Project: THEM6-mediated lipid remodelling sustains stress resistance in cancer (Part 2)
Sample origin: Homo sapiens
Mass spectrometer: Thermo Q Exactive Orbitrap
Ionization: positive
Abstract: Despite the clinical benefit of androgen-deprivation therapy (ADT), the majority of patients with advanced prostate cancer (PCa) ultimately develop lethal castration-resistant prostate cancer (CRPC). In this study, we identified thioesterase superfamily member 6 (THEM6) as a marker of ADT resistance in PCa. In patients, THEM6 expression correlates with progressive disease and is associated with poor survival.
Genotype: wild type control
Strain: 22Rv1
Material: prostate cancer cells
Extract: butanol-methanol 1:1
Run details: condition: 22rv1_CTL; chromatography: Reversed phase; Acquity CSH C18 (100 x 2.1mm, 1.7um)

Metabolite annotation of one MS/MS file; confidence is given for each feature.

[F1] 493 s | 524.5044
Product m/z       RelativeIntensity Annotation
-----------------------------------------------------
250.2530          100               C17H32N+
268.2648          12                C17H34NO+
264.2694          11                C18H34N+
238.2539          10                C16H32N+
506.4916          5                 C33H64NO2+
355.0742          3
485.8491          2
255.0862          2
88.0874           2
122.8495          2
Annotation: Ion C33H66NO3+, likely [M+H]+ of C33H65NO3; structure open. (p = 1.00)

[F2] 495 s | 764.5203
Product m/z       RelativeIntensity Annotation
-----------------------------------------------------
164.0082          100               C2H8NNaO4P+
623.5005          91                C39H68NaO4+
764.5195          41                C41H76NNaO8P+ precursor
721.4723          36
120.9662          35
601.5182          33
265.7298          7
693.1885          7
390.1902          7
543.6270          6
Annotation: [M+Na]+ of PE 36:3, C41H76NO8P. This ion alone may not settle the call. (p = 0.90)

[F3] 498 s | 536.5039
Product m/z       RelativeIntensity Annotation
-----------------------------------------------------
264.2686          100               C18H34N+
252.2691          32                C17H34N+
282.2807          12                C18H36NO+
518.4931          11                C34H64NO2+
456.8147          8
484.1400          8
117.9222          8
467.2082          7
112.8657          7
98.0150           7
Annotation: Lipid: Cer 18:1;O2/16:1 (C34H65NO3, [M+H]+).

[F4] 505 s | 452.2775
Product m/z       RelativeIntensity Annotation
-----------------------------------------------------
311.2583          100               C19H35O3+
Annotation: Ion formula C21H43NO7P+; adduct and structure open. (p = 1.00)

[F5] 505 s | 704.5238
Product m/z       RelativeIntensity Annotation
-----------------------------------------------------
184.0734          100               C5H15NO4P+
564.5080          70
185.0771          10
563.4999          4
564.4241          3
352.2407          2
95.0856           2
121.1008          2
450.9111          2
548.5881          2
Annotation: phosphatidylcholine; PC 30:1; C38H74NO8P; [M+H]+.

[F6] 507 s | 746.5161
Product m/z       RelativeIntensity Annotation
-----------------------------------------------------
184.0736          100               C5H15NO4P+
185.0771          5
703.4683          2
Annotation: The ion is best explained as C43H73NO7P+.

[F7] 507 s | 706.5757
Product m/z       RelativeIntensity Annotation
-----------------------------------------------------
184.0735          100               C5H15NO4P+
706.5742          3                 C39H81NO7P+ precursor
Annotation: [M+H]+ of PC O-31:0, C39H80NO7P. (p = 0.99)

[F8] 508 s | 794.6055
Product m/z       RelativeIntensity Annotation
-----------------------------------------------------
184.0735          100               C5H15NO4P+
86.0966           3
Annotation: Ion C46H85NO7P+, likely [M+H]+ of C46H84NO7P; structure open. (p = 0.96)
